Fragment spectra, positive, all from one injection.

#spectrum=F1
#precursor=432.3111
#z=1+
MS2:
76.0396,48 <C2H6NO2+> / 81.0702,25 <C6H9+> / 85.0652,6 / 93.0701,20 <C7H9+> / 95.0856,26 <C7H11+> / 105.0699,8 <C8H9+> /
107.0857,22 <C8H11+> / 109.1012,17 <C8H13+> / 119.0856,10 <C9H11+> / 121.1014,21 <C9H13+> / 133.1014,17 <C10H13+> / 135.1170,24 <C10H15+> /
145.1016,9 <C11H13+> / 147.1168,23 <C11H15+> / 149.1324,19 <C11H17+> / 158.0815,26 <C7H12NO3+ (*C(C)CCC(=O)NCC(=O)O)> / 159.1171,19 <C12H15+> / 161.1325,23 <C12H17+> /
163.1120,9 <C11H15O+> / 163.1489,7 <C12H19+> / 173.1327,9 <C13H17+> / 175.1480,25 <C13H19+> / 177.1275,14 <C12H17O+> / 185.1322,21 <C14H17+> /
187.1477,7 <C14H19+> / 189.1638,17 <C14H21+> / 199.1486,6 <C15H19+> / 201.1638,24 <C15H21+> / 213.1642,8 <C16H21+> / 215.1793,18 <C16H23+> /
265.1953,6 / 321.2582,25 <C24H33+> / 339.2685,42 <C24H35O+ (loss of C2H7NO3)> / 413.3072,8 / 414.3014,100 <C26H40NO3+ (loss of H2O)> / 415.3082,19
Annotation: Level 2: Glycoursodeoxycholic acid | C26H43NO5 | [M+H-H2O]+ | C1C(O)C2C(CCC3(C)C(C(C)CCC(=O)NCC(=O)O)CCC23)C2(C)CCC(O)CC12. Eluted at 5.0 min.

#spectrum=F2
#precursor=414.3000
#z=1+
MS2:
76.0396,76 <C2H6NO2+> / 81.0701,26 <C6H9+> / 85.0650,11 <C5H9O+> / 93.0701,18 <C7H9+> / 95.0856,29 <C7H11+> / 105.0701,13 <C8H9+> /
107.0855,22 <C8H11+> / 109.1011,17 <C8H13+> / 119.0856,17 <C9H11+> / 121.1014,22 <C9H13+> / 131.0854,9 <C10H11+> / 133.1015,20 <C10H13+> /
135.1166,27 <C10H15+> / 145.1010,12 <C11H13+> / 147.1170,30 <C11H15+> / 149.1323,18 <C11H17+> / 158.0815,39 <C7H12NO3+> / 159.1170,23 <C12H15+> /
161.1327,27 <C12H17+> / 163.1119,14 <C11H15O+> / 163.1483,11 <C12H19+> / 173.1326,11 <C13H17+> / 175.1484,25 <C13H19+> / 177.1276,13 <C12H17O+> /
185.1325,11 <C14H17+> / 187.1487,17 <C14H19+> / 189.1638,18 <C14H21+> / 201.1636,35 <C15H21+> / 215.1801,30 <C16H23+> / 227.1798,10 <C17H23+> /
229.1955,10 <C17H25+> / 243.2106,11 <C18H27+> / 321.2575,37 <C24H33+ (loss of C2H7NO3)> / 339.2689,52 <C24H35O+ (loss of C2H5NO2)> / 340.2718,9 / 414.3011,100 <C26H40NO3+ (precursor)>
Annotation: Composition C26H40NO3+; not identified further. (p = 1.00). Eluted at 5.0 min.

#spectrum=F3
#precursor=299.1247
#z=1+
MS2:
81.0703,4 <C6H9+> / 87.0059,2 <CH4NaO3+> / 95.0854,3 <C7H11+> / 105.0698,3 <C8H9+> / 107.0854,4 <C8H11+> / 109.1012,4 <C8H13+> /
121.1013,5 <C9H13+> / 131.0856,3 <C10H11+> / 133.1012,3 <C10H13+> / 135.1166,2 <C10H15+> / 141.1728,2 / 145.1010,11 <C11H13+> /
147.1170,3 <C11H15+> / 151.0748,3 <C9H11O2+> / 159.1173,7 <C12H15+> / 165.0910,2 <C10H13O2+> / 169.1010,2 <C13H13+> / 171.1172,3 <C13H15+> /
173.1331,2 <C13H17+> / 197.1321,7 <C15H17+> / 211.1489,3 / 253.1952,11 / 281.1967,2 / 281.2274,7 /
287.1773,2 / 299.1253,100 <C16H20NaO4+ (precursor)>
Annotation: Composition C16H20NaO4+; not identified further. Another ion of the same compound would help confirm this. (p = 0.92). Eluted at 5.1 min.

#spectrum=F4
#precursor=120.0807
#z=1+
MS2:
53.0392,3 <C4H5+ (loss of C4H5N)> / 60.0768,1 / 65.0392,1 / 67.0549,2 <C5H7+ (loss of C3H3N)> / 79.0546,8 <C6H7+ (loss of C2H3N)> / 80.0497,1 <C5H6N+ (loss of C3H4)> /
91.0543,16 <C7H7+ (loss of CH3N)> / 92.0579,2 / 93.0701,12 <C7H9+ (loss of HCN)> / 95.0495,1 / 101.0307,1 / 103.0544,3 <C8H7+ (loss of NH3)> /
104.0494,1 / 105.0450,1 / 105.0576,2 <C7H7N+•> / 105.0702,2 / 106.0653,6 <C7H8N+ (loss of CH2)> / 117.0701,5 /
118.0657,1 / 120.0810,100 <C8H10N+ (precursor)>
Annotation: Composition C8H10N+; not identified further. (p = 1.00). Eluted at 5.2 min.

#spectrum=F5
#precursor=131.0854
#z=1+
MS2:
72.9373,1 / 87.0042,12 / 88.0044,8 / 88.0758,1 / 91.0543,32 <C7H7+ (loss of C3H4)> / 96.0096,1 /
97.0097,5 / 103.0541,1 <C8H7+ (loss of C2H4)> / 113.9638,5 / 115.0543,4 <C9H7+ (loss of CH4)> / 115.9640,1 / 116.0621,6 <C9H8+•> /
117.8582,1 / 129.0699,9 / 131.0856,100 <C10H11+ (precursor)>
Annotation: Composition C10H11+; not identified further. (p = 0.99). Eluted at 5.3 min.

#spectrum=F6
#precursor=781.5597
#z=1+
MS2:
60.0242,3 / 72.9275,3 / 82.9121,3 / 97.0650,5 <C6H9O+> / 105.9120,3 / 109.1016,5 <C8H13+> /
133.1020,5 <C10H13+> / 151.8341,3 / 159.1179,8 <C12H15+> / 170.9971,3 / 319.2410,6 <C24H31+> / 337.2524,46 <C24H33O+> /
355.2640,100 <C24H35O2+> / 356.2641,4 / 373.2750,34 <C24H37O3+> / 727.2167,4
Annotation: Composition C48H77O8+; not identified further. (p = 1.00). Eluted at 5.3 min.

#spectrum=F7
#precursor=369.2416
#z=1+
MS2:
81.0702,7 / 93.0701,7 / 95.0857,11 / 101.0598,9 / 105.0700,13 <C8H9+> / 107.0856,12 <C8H11+> /
109.1013,7 <C8H13+> / 119.0858,9 <C9H11+> / 121.1015,6 / 131.0857,6 <C10H11+> / 133.1012,8 <C10H13+> / 143.0858,9 <C11H11+> /
145.1013,13 <C11H13+> / 147.1169,23 <C11H15+> / 157.1013,10 <C12H13+> / 159.1172,12 <C12H15+> / 183.1174,10 <C14H15+> / 185.1326,9 <C14H17+> /
197.1327,10 <C15H17+> / 199.1481,9 <C15H19+> / 211.1483,7 <C16H19+> / 215.1794,6 / 225.1282,9 <C16H17O+> / 225.1638,8 <C17H21+> /
227.1433,8 / 243.1380,28 <C16H19O2+> / 245.1536,11 <C16H21O2+> / 257.1537,6 <C17H21O2+> / 259.1689,8 / 271.1690,6 /
307.2416,6 <C23H31+ (loss of CH2O3)> / 317.2262,6 / 325.2529,15 / 335.2368,22 / 353.2478,100 / 354.2516,14
Annotation: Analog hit: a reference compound | CC(C=CC(=O)O)C1CCC2C3C(=O)CC4CC(O)CCC4(C)C3CCC12C | [M+H-H2O]+ | delta -2.0157 | -H2. Ion formula C24H33O3+. The scaffold is a hypothesis. Eluted at 5.4 min.

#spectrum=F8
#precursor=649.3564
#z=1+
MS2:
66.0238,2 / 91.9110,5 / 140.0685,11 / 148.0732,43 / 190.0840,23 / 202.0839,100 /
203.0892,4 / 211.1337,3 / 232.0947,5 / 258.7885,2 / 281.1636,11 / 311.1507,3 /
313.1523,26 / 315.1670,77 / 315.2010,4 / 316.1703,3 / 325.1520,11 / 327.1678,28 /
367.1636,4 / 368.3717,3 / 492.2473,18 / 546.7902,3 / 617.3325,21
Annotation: Unassigned. Eluted at 5.4 min.

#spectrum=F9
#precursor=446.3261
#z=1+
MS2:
58.0657,5 <C3H8N+> / 74.0603,12 <C3H8NO+> / 75.0266,3 / 81.0702,5 <C6H9+> / 95.0493,3 / 95.0857,5 <C7H11+> /
109.0649,6 <C7H9O+> / 109.1012,2 / 119.0856,4 / 133.1016,5 <C10H13+> / 135.1170,5 <C10H15+> / 147.1171,4 /
152.1071,6 <C9H14NO+> / 159.1175,5 <C12H15+> / 161.1326,3 / 173.1321,2 / 177.1271,2 / 215.1430,2 /
353.2474,5 <C24H33O2+ (loss of C3H11NO2)> / 355.2643,5 <C24H35O2+ (loss of C3H9NO2)> / 371.2586,3 / 410.3059,5 <C27H40NO2+ (loss of 2 H2O)> / 411.2888,16 <C27H39O3+ (loss of H2O + NH3)> / 412.2915,2 /
428.3162,100 <C27H42NO3+ (loss of H2O)> / 429.3196,19 / 446.3283,9 <C27H44NO4+ (precursor)>
Annotation: Composition C27H44NO4+; not identified further. (p = 0.98). Eluted at 5.4 min.

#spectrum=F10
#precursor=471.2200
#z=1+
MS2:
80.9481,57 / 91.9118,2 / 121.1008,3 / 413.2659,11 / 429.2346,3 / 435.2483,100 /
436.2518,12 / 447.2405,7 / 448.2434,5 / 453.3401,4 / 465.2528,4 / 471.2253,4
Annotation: Not annotated. Eluted at 5.4 min.

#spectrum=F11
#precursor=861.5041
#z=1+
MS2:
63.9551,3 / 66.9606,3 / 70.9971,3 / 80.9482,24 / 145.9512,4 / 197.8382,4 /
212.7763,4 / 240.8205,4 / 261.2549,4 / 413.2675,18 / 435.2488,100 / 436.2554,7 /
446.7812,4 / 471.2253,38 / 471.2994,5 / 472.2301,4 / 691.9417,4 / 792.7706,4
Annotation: Unknown. Eluted at 5.4 min.

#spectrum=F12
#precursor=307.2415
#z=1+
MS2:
69.0703,2 <C5H9+> / 81.0700,3 <C6H9+> / 93.0699,3 <C7H9+> / 95.0857,7 <C7H11+> / 105.0699,4 <C8H9+> / 107.0856,6 <C8H11+> /
109.1011,4 <C8H13+> / 119.0857,3 <C9H11+> / 121.1013,2 <C9H13+> / 131.0857,2 <C10H11+> / 133.1014,3 <C10H13+> / 143.0855,2 <C11H11+> /
145.1012,8 <C11H13+> / 147.1170,10 <C11H15+> / 149.1327,2 <C11H17+> / 155.0858,1 <C12H11+> / 157.1012,3 <C12H13+> / 159.1170,7 <C12H15+> /
161.1326,4 <C12H17+> / 169.1012,2 <C13H13+> / 171.1172,2 <C13H15+> / 173.1326,2 <C13H17+> / 183.1172,3 <C14H15+> / 185.1323,3 <C14H17+> /
195.1166,2 <C15H15+> / 197.1327,13 <C15H17+> / 199.1484,8 <C15H19+> / 209.1326,1 <C16H17+ (loss of C7H14)> / 211.1481,10 <C16H19+ (loss of C7H12)> / 213.1642,6 <C16H21+ (loss of C7H10)> /
223.1472,1 <C17H19+ (loss of C6H12)> / 225.1645,4 <C17H21+ (loss of C6H10)> / 237.1652,3 <C18H21+ (loss of C5H10)> / 251.1792,4 <C19H23+ (loss of C4H8)> / 265.1954,3 <C20H25+ (loss of C3H6)> / 307.2418,100 <C23H31+ (precursor)>
Annotation: Composition C23H31+; not identified further. Possibly formed in the source. (p = 0.92). Eluted at 5.5 min.

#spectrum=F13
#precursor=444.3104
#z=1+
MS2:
56.0499,8 <C3H6N+> / 74.0602,5 <C3H8NO+> / 85.0649,3 / 93.0700,6 <C7H9+> / 94.0650,6 <C6H8N+> / 95.0857,7 <C7H11+> /
107.0855,6 <C8H11+> / 108.0808,6 <C7H10N+> / 109.0650,11 <C7H9O+> / 109.1010,5 <C8H13+> / 121.1013,5 <C9H13+> / 133.1010,6 <C10H13+> /
135.1165,5 <C10H15+> / 145.1013,12 <C11H13+> / 147.1172,11 <C11H15+> / 149.0959,9 <C10H13O+> / 159.1168,7 <C12H15+> / 161.1323,8 <C12H17+> /
197.1327,7 <C15H17+> / 199.1483,8 <C15H19+> / 211.1476,5 <C16H19+> / 213.1640,5 <C16H21+> / 243.1376,8 <C16H19O2+> / 299.2004,5 <C20H27O2+> /
301.2161,9 <C20H29O2+> / 353.2491,5 <C24H33O2+ (loss of C3H9NO2)> / 363.2689,9 <C26H35O+ (loss of CH7NO3)> / 380.2955,8 <C26H38NO+ (loss of CH2O2 + H2O)> / 382.3107,7 <C26H40NO+ (loss of CH2O3)> / 391.2638,6 <C27H35O2+ (loss of 2 H2O + NH3)> /
408.2896,13 <C27H38NO2+ (loss of 2 H2O)> / 409.2729,30 <C27H37O3+ (loss of H2O + NH3)> / 425.3159,18 / 426.3000,95 <C27H40NO3+ (loss of H2O)> / 427.2992,15 / 444.3116,100 <C27H42NO4+ (precursor)>
Annotation: Composition C27H42NO4+; not identified further. (p = 0.90). Eluted at 5.5 min.

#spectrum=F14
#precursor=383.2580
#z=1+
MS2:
81.0701,6 / 93.0700,14 / 95.0858,17 <C7H11+> / 105.0699,8 <C8H9+> / 107.0853,26 <C8H11+> / 109.1015,21 /
119.0857,17 <C9H11+> / 121.1013,21 <C9H13+> / 131.0860,5 <C10H11+> / 133.1006,13 <C10H13+> / 135.0804,5 / 135.1165,6 <C10H15+> /
145.1014,67 <C11H13+> / 147.1165,14 <C11H15+> / 157.1011,6 <C12H13+> / 159.1171,70 <C12H15+> / 160.1195,5 / 161.1329,13 <C12H17+> /
171.1173,9 <C13H15+> / 195.1175,19 <C15H15+> / 197.1329,21 <C15H17+> / 199.1485,21 <C15H19+> / 209.1328,8 <C16H17+> / 211.1488,18 <C16H19+> /
213.1639,18 <C16H21+> / 223.1488,7 <C17H19+> / 225.1638,5 <C17H21+> / 227.1425,5 <C16H19O+> / 243.1381,8 <C16H19O2+> / 253.1951,7 <C19H25+> /
319.2417,34 <C24H31+ (loss of CH2O2 + H2O)> / 337.2529,100 <C24H33O+ (loss of CH2O2)> / 338.2555,18 / 347.2370,14 <C25H31O+ (loss of 2 H2O)> / 365.2488,40 <C25H33O2+ (loss of H2O)> / 383.2571,83 <C25H35O3+ (precursor)>
Annotation: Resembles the [M+H-2H2O]+ spectrum of 3-alpha-7-beta-12-keto (CC(CCC(=O)O)C1CCC2C3C(O)CC4CC(O)CCC4(C)C3CC(=O)C12C, m/z 371.2581); the precursor differs by +C. Ion formula C25H35O3+. The scaffold is a hypothesis. Eluted at 5.7 min.

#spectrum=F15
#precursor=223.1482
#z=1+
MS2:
58.0657,4 / 84.9848,3 / 91.0541,3 <C7H7+> / 93.0699,4 <C7H9+> / 105.0700,70 <C8H9+> / 131.0848,3 /
155.9746,4 / 165.0553,6 / 195.1160,4 <C15H15+ (loss of C2H4)> / 208.1245,11 <C16H16+•> / 223.1485,100 <C17H19+ (precursor)>
Annotation: Composition C17H19+; not identified further. (p = 0.95). Eluted at 5.8 min.

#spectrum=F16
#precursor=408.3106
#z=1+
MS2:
59.9831,4 / 95.0855,11 <C7H11+> / 107.0857,5 <C8H11+> / 115.8627,6 / 127.8746,6 / 149.0965,30 <C10H13O+> /
319.2423,7 <C24H31+ (loss of H11NO4)> / 337.2528,48 <C24H33O+ (loss of H9NO3)> / 355.2639,100 <C24H35O2+ (loss of 2 H2O + NH3)> / 373.2751,30 <C24H37O3+ (loss of H2O + NH3)>
Annotation: Composition C24H42NO4+; not identified further. (p = 1.00). Eluted at 5.9 min.

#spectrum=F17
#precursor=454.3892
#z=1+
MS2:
64.0963,4 / 69.0706,6 <C5H9+> / 81.0705,9 <C6H9+> / 83.8671,4 / 95.0859,11 <C7H11+> / 105.0699,6 <C8H9+> /
107.0862,11 <C8H11+> / 109.1019,11 <C8H13+> / 121.1020,7 <C9H13+> / 123.1172,6 <C9H15+> / 133.1015,9 <C10H13+> / 145.1016,11 <C11H13+> /
147.1174,12 <C11H15+> / 159.1178,10 <C12H15+> / 160.1207,5 / 161.1335,6 <C12H17+> / 163.1496,5 / 173.1320,7 <C13H17+> /
175.1486,6 <C13H19+> / 199.1500,7 / 199.1697,20 <C12H23O2+> / 213.1655,6 / 227.1804,6 <C17H23+> / 255.2113,10 /
383.3321,100 <C27H43O+ (loss of H9NO3)> / 384.3355,10 / 401.3421,97 <C27H45O2+ (loss of 2 H2O + NH3)> / 402.3465,11 / 413.2668,6
Annotation: 5beta-cholestane-3alpha,7alpha,12alpha,26-tetrol, CC(CO)CCCC(C)C1CCC2C3C(O)CC4CC(O)CCC4(C)C3CC(O)C12C or a close isomer (C27H48O4, [M+NH4]+). (p = 0.90). Eluted at 6.0 min.
Chance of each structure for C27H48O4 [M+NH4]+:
- 5beta-cholestane-3alpha,7alpha,12alpha,26-tetrol, CC(CO)CCCC(C)C1CCC2C3C(O)CC4CC(O)CCC4(C)C3CC(O)C12C, p=41%
- 5beta-Cholestane-3alpha,7alpha,12alpha,23-tetrol, CC(C)CC(O)CC(C)C1CCC2C3C(O)CC4CC(O)CCC4(C)C3CC(O)C12C, p=5%
- Cholestane-3,7,12,25-tetrol, CC(CCCC(C)(C)O)C1CCC2C3C(O)CC4CC(O)CCC4(C)C3CC(O)C12C, p=4%
- 5alpha-Cholestane-3alpha,7alpha,16alpha,26-tetrol, CC(CO)CCCC(C)C1C(O)CC2C3C(O)CC4CC(O)CCC4(C)C3CCC21C, p=4%
- 5beta-cholestane-3alpha,7alpha,12alpha,24-tetrol, CC(C)C(O)CCC(C)C1CCC2C3C(O)CC4CC(O)CCC4(C)C3CC(O)C12C, p=3%
- not listed, p=43%

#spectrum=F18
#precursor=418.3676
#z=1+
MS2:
58.0657,25 <C3H8N+> / 59.9778,3 / 62.9405,3 / 90.9771,4 / 91.0544,61 <C7H7+> / 91.9121,4 /
108.0390,3 / 139.1053,3 / 326.3046,25 <C20H40NO2+ (loss of C7H8)> / 418.3687,100 <C27H48NO2+ (precursor)>
Annotation: Ion C27H48NO2+, likely [M]+ of C27H48NO2; structure open. (p = 0.97). Eluted at 6.1 min.
Chance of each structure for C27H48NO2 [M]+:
- C[N+](C)(CCCCCCCCCCCCCCCCCC(=O)O)Cc1ccccc1 (in silico), p=10%
- Benzyl-(1-hexyloxycarbonyl-undecyl)-dimethyl-ammonium, CCCCCCCCCCC(C(=O)OCCCCCC)[N+](C)(C)Cc1ccccc1, p=9%
- COC(=O)CCCCCCCCCCCCCCCC[N+](C)(C)Cc1ccccc1 (in silico), p=3%
- not listed, p=78%

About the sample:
Species: Rattus norvegicus
Instrument: Q Exactive
Preparation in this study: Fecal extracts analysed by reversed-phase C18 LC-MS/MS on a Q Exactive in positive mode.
Material: feces
Treatment: prebiotic diet
Setting: chronic disruption of rhythms
Title: ONR Primary - Rat - fecal
Repository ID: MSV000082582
